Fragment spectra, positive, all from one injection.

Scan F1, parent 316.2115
strong (>30%): 109.1007 [C8H13+]
medium (5-30%): 257.1378 [C13H21O5+] 239.1276 [C13H19O4+] 155.1063 [C9H15O2+] 137.0956 [C9H13O+]
weak (<5%): 262.7961
Annotation?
The ion is C16H30NO5+. Class: Fatty Acyls. RT 5.3 min.

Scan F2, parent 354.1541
strong (>30%): 151.0386 [C8H7O3+]
medium (5-30%): 295.0806 [C14H15O7+] 211.0596 [C10H11O5+]
Best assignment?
The ion is C17H24NO7+. RT 4.4 min.

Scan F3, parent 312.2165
strong (>30%): 253.1431 [C14H21O4+] 123.1164 [C9H15+]
medium (5-30%): 169.1219 [C10H17O2+] 151.1114 [C10H15O+] 93.0695 [C7H9+]
Best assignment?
The ion is C17H30NO4+. RT 7.0 min.

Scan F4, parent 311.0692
strong (>30%): 293.0586 [C13H13N2O4S+] 269.0586 [C11H13N2O4S+] 162.0216 [C5H8NO3S+]
medium (5-30%): 294.0428 [C13H12NO5S+] 265.0642 [C12H13N2O3S+] 251.0477 [C11H11N2O3S+] 234.0219 [C11H8NO3S+] 206.0268 [C10H8NO2S+] 180.0105 [C8H6NO2S+] 130.0494 [C5H8NO3+]
weak (<5%): 224.0912 223.0534 [C10H11N2O2S+] 222.0213 182.0271 [C8H8NO2S+] 143.0308
Annotation?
C13H15N2O5S+; most likely C13H14N2O5S as [M+H]+. No structure assigned. Class: Carboxylic acids and derivatives. RT 4.4 min.

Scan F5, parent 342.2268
strong (>30%): 181.1218 [C11H17O2+] 163.1113 [C11H15O+] 145.1007 [C11H13+]
medium (5-30%): 283.1532 [C15H23O5+] 153.1269 [C10H17O+] 139.1113 [C9H15O+] 137.1320 [C10H17+] 135.1164 [C10H15+] 121.1008 [C9H13+] 119.0851 [C9H11+] 107.0852 [C8H11+]
weak (<5%): 199.1323 144.1014 [C7H14NO2+] 123.0801 105.0696 [C8H9+]
Annotation?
The ion is C18H32NO5+. RT 6.1 min.

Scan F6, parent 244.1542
strong (>30%): 185.0802 [C9H13O4+]
medium (5-30%): 126.0215 91.8854 85.0280 [C4H5O2+] 83.0486 [C5H7O+] 69.0493 69.0327 [C4H5O+] 69.0279 69.0158 69.0110 68.9974 [C3HO2+] 68.9815 68.9753 68.9695 68.9645 68.9508 68.9445 68.9325
What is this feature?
The ion is C12H22NO4+. RT 4.3 min.

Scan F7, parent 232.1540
strong (>30%): 173.0804 [C8H13O4+] 85.0280 [C4H5O2+]
medium (5-30%): 150.0542 143.0337 91.9496 91.8828 91.8676 69.0417 69.0275 69.0143 69.0106 68.9892 68.9763 68.9642 68.9614 68.9584 68.9497 68.9419
What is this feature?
The ion is C11H22NO4+. RT 3.1 min.

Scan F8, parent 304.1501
strong (>30%): 286.1391 [C12H20N3O5+] 268.1288 [C12H18N3O4+] 240.1339 [C11H18N3O3+]
medium (5-30%): 258.1444 [C11H20N3O4+] 173.0553 [C6H9N2O4+] 145.0604 [C5H9N2O3+] 132.1017 [C6H14NO2+]
weak (<5%): 262.7917 189.1225 143.0327 [C6H7O4+]
Best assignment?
C12H22N3O6+; most likely C12H21N3O6 as [M+H]+. No structure assigned. RT 3.7 min.

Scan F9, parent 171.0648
strong (>30%): 153.0540 [C8H9O3+] 135.0435 [C8H7O2+] 129.0542 [C6H9O3+]
medium (5-30%): 156.0634 143.0342 [C6H7O4+] 111.0435 [C6H7O2+] 107.0491 [C7H7O+] 69.0171 69.0078 68.9905 68.9794 68.9681 68.9610 68.9579 68.9531 68.9468 68.9319 68.9286
Identity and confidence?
The ion is C8H11O4+. RT 4.0 min.
Ranked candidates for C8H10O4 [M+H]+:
- CC(=O)OC1=C(C)OC(C)C1=O, p=0.06
- CC(=O)C1=C(O)CC(O)CC1=O, p=0.04
- 5-(5-oxooxolan-2-yl)oxolan-2-one, O=C1CCC(C2CCC(=O)O2)O1, p=0.03
- something else, p=0.87

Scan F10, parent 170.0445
strong (>30%): 152.0337 [C7H6NO3+] 124.0388 [C6H6NO2+]
medium (5-30%): 124.0865 95.0123 [C5H3O2+] 72.0802 69.0328 [C4H5O+] 69.0289 69.0153 68.9826 68.9801 68.9654
weak (<5%): 143.0203 128.0700 91.9415 91.8835 69.0684 69.0522 69.0063
Which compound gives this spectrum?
C7H8NO4+; most likely C7H7NO4 as [M+H]+. No structure assigned. RT 2.7 min.
Ranked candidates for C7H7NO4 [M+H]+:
- N-(2-furoyl)glycine, O=C(O)CNC(=O)c1ccco1, p=0.24
- 3,5-Dihydroxyanthranilic acid, Nc1c(O)cc(O)cc1C(=O)O, p=0.05
- something else, p=0.71

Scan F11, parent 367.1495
strong (>30%): 247.1075 [C13H15N2O3+] 229.0969 [C13H13N2O2+]
medium (5-30%): 350.1229 [C17H20NO7+] 349.1392 [C17H21N2O6+] 332.1127 [C17H18NO6+] 331.1287 [C17H19N2O5+] 314.1020 313.1179 296.0916 276.1228 271.1075 254.0808 230.0809 [C13H12NO3+] 215.0812 205.0969 [C11H13N2O2+] 202.0860 188.0703 144.0805 [C10H10N+]
What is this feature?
Tentative: Tryptophan 2-C-mannoside (C17H22N2O7, [M+H]+), NC(Cc1c(C2OC(CO)C(O)C(O)C2O)[nH]c2ccccc12)C(=O)O, or a close isomer. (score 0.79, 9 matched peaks). RT 1.9 min.

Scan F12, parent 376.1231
strong (>30%): 341.3973 323.0744 [C15H15O8+] 200.0911 [C9H14NO4+] 183.0647 [C9H11O4+] 137.0593 [C8H9O2+]
medium (5-30%): 343.2402 341.0904 262.7936 249.0760 [C13H13O5+] 245.0762 225.0740 207.0640 [C11H11O4+] 191.8135 191.7676 143.0328 [C6H7O4+] 91.9120 91.8861 91.8710
Annotation?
The ion is C15H22NO10+. RT 3.9 min.

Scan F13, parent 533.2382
strong (>30%): 516.2116 [C21H34N5O8S+] 436.1855 [C16H30N5O7S+] 288.1005
medium (5-30%): 515.2244 498.2019 [C21H32N5O7S+] 488.2174 [C20H34N5O7S+] 467.2051 [C20H31N6O5S+] 447.1515 412.2181 [C18H30N5O6+] 403.1295 402.1425 [C15H24N5O6S+] 394.2106 [C15H32N5O5S+] 384.1340 343.2506 [C17H35N4OS+] 341.4001 341.3657 281.1244 [C12H17N4O4+] 191.8476
Which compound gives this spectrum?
C21H37N6O8S+; most likely C21H36N6O8S as [M+H]+. No structure assigned. RT 2.4 min.

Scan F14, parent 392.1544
strong (>30%): 199.0960 [C10H15O4+] 181.0855 [C10H13O3+] 163.0749 [C10H11O2+]
medium (5-30%): 357.1185 341.4050 339.1064 [C16H19O8+]
weak (<5%): 375.1284 [C16H23O10+] 343.2400 216.1221 143.0427 135.0799
Best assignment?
C16H26NO10+; most likely C16H22O10 as [M+NH4]+. No structure assigned. RT 5.8 min.

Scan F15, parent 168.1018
strong (>30%): 108.0804 [C7H10N+]
medium (5-30%): 150.0911 [C9H12NO+] 68.9741
weak (<5%): 143.0323 91.8788 69.0651 69.0300 69.0173 69.0076 69.0041 68.9864 68.9644 68.9480
Annotation?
C9H14NO2+; most likely C9H13NO2 as [M+H]+. No structure assigned. RT 6.7 min.
Ranked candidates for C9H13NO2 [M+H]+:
- 3-(2,4-dimethyl-1H-pyrrol-3-yl)propanoic acid, Cc1c[nH]c(C)c1CCC(=O)O, p=0.19
- something else, p=0.81

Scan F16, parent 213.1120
strong (>30%): 85.0280 [C4H5O2+] 83.0851 [C6H11+]
medium (5-30%): 185.0592 111.0800 [C7H11O+] 68.9362
weak (<5%): 169.0856 157.0641 129.0902 68.9783 68.9450 68.9196
What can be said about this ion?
The ion is C11H17O4+. RT 5.6 min.

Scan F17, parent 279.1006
strong (>30%): 261.0898 [C10H17N2O4S+] 243.0792 [C10H15N2O3S+] 232.0633 [C9H14NO4S+] 191.0367 [C7H11O4S+] 184.0598 [C8H10NO4+] 166.0493 [C8H8NO3+]
medium (5-30%): 262.0738 [C10H16NO5S+] 250.0735 [C9H16NO5S+] 244.0631 [C10H14NO4S+] 208.0633 [C7H14NO4S+] 172.0424 [C7H10NO2S+] 163.0058 [C5H7O4S+] 154.0317 [C7H8NOS+] 149.0741 [C5H13N2OS+] 120.0474 [C4H10NOS+]
weak (<5%): 190.0525 [C7H12NO3S+] 112.0391 [C5H6NO2+] 68.9482
Which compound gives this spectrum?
C10H19N2O5S+; most likely C10H18N2O5S as [M+H]+. No structure assigned. RT 4.6 min.

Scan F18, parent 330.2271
strong (>30%): 123.1164 [C9H15+]
medium (5-30%): 271.1534 [C14H23O5+] 169.1218 [C10H17O2+] 151.1112 [C10H15O+]
weak (<5%): 253.1428 [C14H21O4+] 187.1325 [C10H19O3+] 141.1270 133.1006 [C10H13+] 81.0694
What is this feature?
The ion is C17H32NO5+. RT 5.9 min.

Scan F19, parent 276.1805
strong (>30%): 217.1064 [C10H17O5+] 145.0491 [C6H9O4+] 85.0280 [C4H5O2+]
medium (5-30%): 199.0960 [C10H15O4+] 144.1013 [C7H14NO2+] 115.0749 [C6H11O2+] 103.0385 [C4H7O3+] 97.0644 [C6H9O+] 68.9762 68.9645 68.9601 68.9348
weak (<5%): 128.1693 91.8598 69.0224 69.0056 68.9941 68.9304
What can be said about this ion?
CAR 6:0;O, C13H25NO5, [M+H]+; acylcarnitine by its class-specific fragments. RT 3.7 min.

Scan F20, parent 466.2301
strong (>30%): 301.1501 [C12H21N4O5+] 202.0818 [C7H12N3O4+]
medium (5-30%): 449.2017 [C21H29N4O7+] 448.2187 [C21H30N5O6+] 273.1548 [C11H21N4O4+] 265.1537 [C14H21N2O3+]
weak (<5%): 353.1964 [C20H25N4O2+] 343.2423 262.7965
Identity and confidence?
C21H32N5O7+; most likely C21H31N5O7 as [M+H]+. No structure assigned. Class: Polypeptides. RT 5.1 min.

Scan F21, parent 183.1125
strong (>30%): 155.0559 124.0752 [C7H10NO+] 123.0912 [C7H11N2+]
medium (5-30%): 141.1019 [C7H13N2O+] 100.0753 [C5H10NO+] 98.0597 [C5H8NO+] 69.0204 68.9720 68.9553 68.9503 68.9468
weak (<5%): 143.0313 126.0289 91.8715 69.0040 68.9913 68.9821 68.9763
What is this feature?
The ion is C9H15N2O2+. RT 1.7 min.

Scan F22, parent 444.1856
strong (>30%): 251.1273 [C14H19O4+] 233.1167 [C14H17O3+]
medium (5-30%): 353.1808 215.1059 [C14H15O2+] 137.0591 [C8H9O2+]
weak (<5%): 343.2368 262.7899 189.0920 173.0591 [C11H9O2+] 143.0249
Which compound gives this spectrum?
C20H30NO10+; most likely C20H26O10 as [M+NH4]+. No structure assigned. RT 6.3 min.
Ranked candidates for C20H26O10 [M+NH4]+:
- delta-CEHC glucuronide, Cc1cc(OC2OC(C(=O)O)C(O)C(O)C2O)cc2c1OC(C)(CCC(=O)O)CC2, p=0.12
- something else, p=0.88

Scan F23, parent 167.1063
strong (>30%): 149.0957 [C10H13O+] 121.1008 [C9H13+]
medium (5-30%): 131.0849 [C10H11+] 121.0643 [C8H9O+] 107.0851 [C8H11+]
weak (<5%): 149.1321 149.0228 139.1110 [C9H15O+] 123.0801 93.0694 68.9971 68.9808 68.9746 68.9704 68.9640 68.9545 68.9481 68.9450
What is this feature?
C10H15O2+; most likely C10H14O2 as [M+H]+. No structure assigned. RT 6.8 min.

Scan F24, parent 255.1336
strong (>30%): 237.1227 [C12H17N2O3+] 209.1279 [C11H17N2O2+]
medium (5-30%): 167.1175 [C9H15N2O+]
weak (<5%): 213.1224 [C10H17N2O3+] 68.9406
Identity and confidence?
C12H19N2O4+; most likely C12H18N2O4 as [M+H]+. No structure assigned. RT 4.0 min.
Ranked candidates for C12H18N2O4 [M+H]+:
- 2-acetamido-6-(5-oxo-2H-pyrrol-1-yl)hexanoic acid, CC(=O)NC(CCCCN1CC=CC1=O)C(=O)O, p=0.11
- something else, p=0.89

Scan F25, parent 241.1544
strong (>30%): 196.0965 [C10H14NO3+] 128.1066 [C7H14NO+]
medium (5-30%): 168.1015 [C9H14NO2+] 144.1015 [C7H14NO2+] 84.0804 [C5H10N+]
weak (<5%): 213.1593 [C11H21N2O2+]
Best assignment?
The ion is C12H21N2O3+. RT 1.3 min.

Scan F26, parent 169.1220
strong (>30%): 141.1270 [C9H17O+]
medium (5-30%): 151.1111 [C10H15O+] 151.0748 143.0392 133.1008 [C10H13+] 123.1167 [C9H15+] 69.0068 68.9895 68.9827 68.9734 68.9672 68.9629 68.9566 68.9481 68.9406 68.9361 68.9319 68.9200
Which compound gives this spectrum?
The ion is C10H17O2+. RT 5.8 min.

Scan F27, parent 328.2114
strong (>30%): 269.1375 [C14H21O5+] 167.1061 [C10H15O2+]
medium (5-30%): 307.6780 262.7936 191.7684 149.0958 [C10H13O+] 143.0333 [C6H7O4+] 139.1115 [C9H15O+] 91.9083 91.8989 91.8710
weak (<5%): 316.7033 191.8568 156.9784 107.0852 91.9176 91.8928 91.8671
What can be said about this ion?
The ion is C17H30NO5+. RT 5.9 min.

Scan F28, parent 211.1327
strong (>30%): 193.1218 [C12H17O2+]
medium (5-30%): 175.1116 [C12H15O+] 165.1270 [C11H17O+] 151.1114 [C10H15O+] 143.0326 91.8620 83.0850 [C6H11+] 69.0286 69.0222 69.0046 68.9966 [C3HO2+] 68.9921 68.9774 68.9731 68.9651 68.9602 68.9442 68.9426
What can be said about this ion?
The ion is C12H19O3+. RT 6.4 min.
Ranked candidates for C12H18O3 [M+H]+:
- Jasmonic acid, CCC=CCC1C(=O)CCC1CC(=O)O, p=0.06
- CC1C(=O)CCC2(C)C(=O)CCCC12O, p=0.04
- something else, p=0.90

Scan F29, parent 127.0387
strong (>30%): 99.0436 [C5H7O2+]
medium (5-30%): 109.0278 [C6H5O2+] 68.9761 68.9705 68.9479 68.9353 68.9217 68.9180
weak (<5%): 91.8971 91.8712 69.0138 69.0038 68.9994 68.9822 68.9656 68.9519 68.9431 68.9413
Which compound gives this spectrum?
The ion is C6H7O3+. RT 3.9 min.

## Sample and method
Organism or sample type: Homo sapiens
Instrument: LTQ Orbitrap
Method: positive ionization, DDA, LTQ Orbitrap
Material: urine
Time: 120 min
Treatment: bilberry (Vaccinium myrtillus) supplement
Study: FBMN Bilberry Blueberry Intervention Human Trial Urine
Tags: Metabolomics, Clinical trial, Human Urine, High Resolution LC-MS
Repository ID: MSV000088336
